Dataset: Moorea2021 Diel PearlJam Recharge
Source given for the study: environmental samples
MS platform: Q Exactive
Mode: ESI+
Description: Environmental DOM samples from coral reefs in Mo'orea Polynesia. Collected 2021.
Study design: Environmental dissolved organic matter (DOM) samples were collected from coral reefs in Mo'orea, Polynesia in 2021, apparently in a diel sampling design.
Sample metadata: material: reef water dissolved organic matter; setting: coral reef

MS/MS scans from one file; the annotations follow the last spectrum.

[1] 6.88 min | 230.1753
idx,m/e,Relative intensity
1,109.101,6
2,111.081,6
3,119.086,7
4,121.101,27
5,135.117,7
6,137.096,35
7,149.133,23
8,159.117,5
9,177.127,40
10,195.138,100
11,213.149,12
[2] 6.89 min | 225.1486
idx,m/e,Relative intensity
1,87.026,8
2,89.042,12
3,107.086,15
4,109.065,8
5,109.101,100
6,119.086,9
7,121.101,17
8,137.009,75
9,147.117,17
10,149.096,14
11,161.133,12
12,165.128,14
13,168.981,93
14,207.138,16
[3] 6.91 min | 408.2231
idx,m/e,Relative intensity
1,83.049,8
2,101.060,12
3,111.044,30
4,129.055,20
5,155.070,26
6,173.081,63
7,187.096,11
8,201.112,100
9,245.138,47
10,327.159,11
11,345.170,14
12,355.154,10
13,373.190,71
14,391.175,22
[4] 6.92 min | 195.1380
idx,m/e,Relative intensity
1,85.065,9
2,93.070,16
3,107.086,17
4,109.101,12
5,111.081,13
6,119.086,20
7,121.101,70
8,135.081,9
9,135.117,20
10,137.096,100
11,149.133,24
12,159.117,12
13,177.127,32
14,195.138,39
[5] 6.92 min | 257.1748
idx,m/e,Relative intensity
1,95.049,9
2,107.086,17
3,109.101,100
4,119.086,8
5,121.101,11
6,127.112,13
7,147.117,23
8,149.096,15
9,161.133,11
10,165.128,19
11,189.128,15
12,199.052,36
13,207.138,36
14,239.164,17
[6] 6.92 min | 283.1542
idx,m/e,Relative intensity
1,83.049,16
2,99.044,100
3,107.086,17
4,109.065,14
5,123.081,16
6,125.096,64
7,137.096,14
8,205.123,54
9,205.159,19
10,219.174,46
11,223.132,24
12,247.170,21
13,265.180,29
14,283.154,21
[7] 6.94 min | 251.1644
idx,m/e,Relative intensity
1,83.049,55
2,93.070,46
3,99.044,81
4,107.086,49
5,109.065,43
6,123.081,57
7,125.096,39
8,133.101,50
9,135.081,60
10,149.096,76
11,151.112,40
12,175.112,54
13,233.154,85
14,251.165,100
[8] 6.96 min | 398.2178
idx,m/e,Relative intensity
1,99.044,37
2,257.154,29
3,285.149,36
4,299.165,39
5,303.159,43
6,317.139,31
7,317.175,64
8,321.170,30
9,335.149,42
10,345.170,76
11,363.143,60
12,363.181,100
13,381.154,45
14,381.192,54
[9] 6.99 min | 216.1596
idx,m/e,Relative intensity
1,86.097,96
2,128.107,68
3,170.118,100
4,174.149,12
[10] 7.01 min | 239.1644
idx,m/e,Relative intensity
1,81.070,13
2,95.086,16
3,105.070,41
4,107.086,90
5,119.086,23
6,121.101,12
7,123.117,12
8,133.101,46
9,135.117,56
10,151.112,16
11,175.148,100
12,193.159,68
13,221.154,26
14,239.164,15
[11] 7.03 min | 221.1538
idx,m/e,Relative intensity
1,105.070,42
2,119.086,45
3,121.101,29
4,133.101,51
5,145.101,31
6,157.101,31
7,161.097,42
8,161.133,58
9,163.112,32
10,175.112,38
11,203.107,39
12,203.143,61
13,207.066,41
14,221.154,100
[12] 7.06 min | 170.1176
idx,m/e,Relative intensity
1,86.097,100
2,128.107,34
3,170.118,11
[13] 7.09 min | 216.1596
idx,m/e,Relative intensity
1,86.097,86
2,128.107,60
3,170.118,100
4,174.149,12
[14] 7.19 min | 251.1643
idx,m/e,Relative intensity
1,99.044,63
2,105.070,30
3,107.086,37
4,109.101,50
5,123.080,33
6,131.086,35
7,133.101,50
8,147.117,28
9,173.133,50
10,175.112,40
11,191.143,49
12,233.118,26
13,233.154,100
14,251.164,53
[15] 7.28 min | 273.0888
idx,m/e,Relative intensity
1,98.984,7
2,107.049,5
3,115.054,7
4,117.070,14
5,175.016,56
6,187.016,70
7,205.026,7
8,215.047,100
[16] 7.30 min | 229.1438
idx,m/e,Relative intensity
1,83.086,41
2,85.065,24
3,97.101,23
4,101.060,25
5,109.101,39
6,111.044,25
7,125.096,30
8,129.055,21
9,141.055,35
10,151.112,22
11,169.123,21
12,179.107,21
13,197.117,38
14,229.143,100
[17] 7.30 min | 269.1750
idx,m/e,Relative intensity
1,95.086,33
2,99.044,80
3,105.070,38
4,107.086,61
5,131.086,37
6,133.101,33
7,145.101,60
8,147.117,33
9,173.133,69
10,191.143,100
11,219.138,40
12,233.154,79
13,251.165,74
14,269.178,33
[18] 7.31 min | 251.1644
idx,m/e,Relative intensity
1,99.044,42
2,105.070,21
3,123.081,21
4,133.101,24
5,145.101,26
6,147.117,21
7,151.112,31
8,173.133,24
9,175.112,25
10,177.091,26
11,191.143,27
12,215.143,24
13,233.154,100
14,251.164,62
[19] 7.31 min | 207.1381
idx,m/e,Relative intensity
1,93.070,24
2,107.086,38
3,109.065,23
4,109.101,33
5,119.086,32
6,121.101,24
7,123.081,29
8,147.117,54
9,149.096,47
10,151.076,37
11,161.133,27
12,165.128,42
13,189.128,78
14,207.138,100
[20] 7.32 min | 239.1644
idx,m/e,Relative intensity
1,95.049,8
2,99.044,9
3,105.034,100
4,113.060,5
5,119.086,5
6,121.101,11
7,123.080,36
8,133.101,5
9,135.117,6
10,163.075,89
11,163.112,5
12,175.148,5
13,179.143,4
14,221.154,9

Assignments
1 (230.1753): C12H24NO3+; most likely C12H20O3 as [M+NH4]+. No structure assigned. Likely class: Lactones.
2 (225.1486): C13H21O3+; most likely C13H20O3 as [M+H]+. No structure assigned. (p = 0.90)
3 (408.2231): C18H34NO9+; most likely C18H30O9 as [M+NH4]+. No structure assigned. (p = 0.95).
Candidates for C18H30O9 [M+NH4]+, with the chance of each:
- O=C(O)CCCCC(=O)OCCCCOC(=O)CCCCC(=O)OCCO (in silico), p=0.13
- not listed, p=0.87
4 (195.1380): The ion is C12H19O2+. (p = 1.00)
5 (257.1748): C14H25O4+; most likely C14H24O4 as [M+H]+. No structure assigned. (p = 0.91)
6 (283.1542): The ion is C15H23O5+.
7 (251.1644): The ion is C15H23O3+.
8 (398.2178): C20H32NO7+; most likely C20H28O7 as [M+NH4]+. No structure assigned. (p = 0.98)
9 (216.1596): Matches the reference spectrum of Ethyl 3-(N-butylacetamido)propionate. Formula C11H21NO3, ion [M+H]+, structure CCCCN(CCC(=O)OCC)C(C)=O.
10 (239.1644): Level 3: related to the [M+H-H2O]+ ion of 5-hydroxyculmorin, CC1(C)C(O)CCC2(C)C3C(O)CC2(C)C(O)C31, with +O -CH2 (+1.9793 Da). That gives C14H23O3+. The link is tentative.
11 (221.1538): The ion is C14H21O2+. (p = 0.99)
12 (170.1176): The ion is C9H16NO2+. May be an in-source fragment. (p = 0.99)
13 (216.1596): Best structure, with high confidence: Ethyl 3-(N-butylacetamido)propionate, CCCCN(CCC(=O)OCC)C(C)=O (C11H21NO3, [M+H]+). (p = 0.96).
Candidates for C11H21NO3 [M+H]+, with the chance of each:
- Ethyl 3-(N-butylacetamido)propionate, CCCCN(CCC(=O)OCC)C(C)=O, p=0.96
- not listed, p=0.04
14 (251.1643): The ion is C15H23O3+.
15 (273.0888): The ion is C14H18KO3+. Another ion of the same compound would help confirm this.
16 (229.1438): The ion is C12H21O4+. (p = 1.00)
17 (269.1750): The ion is C15H25O4+. (p = 1.00)
18 (251.1644): The ion is C15H23O3+.
19 (207.1381): The ion is C13H19O2+. (p = 1.00)
20 (239.1644): The ion is C14H23O3+. (p = 1.00)
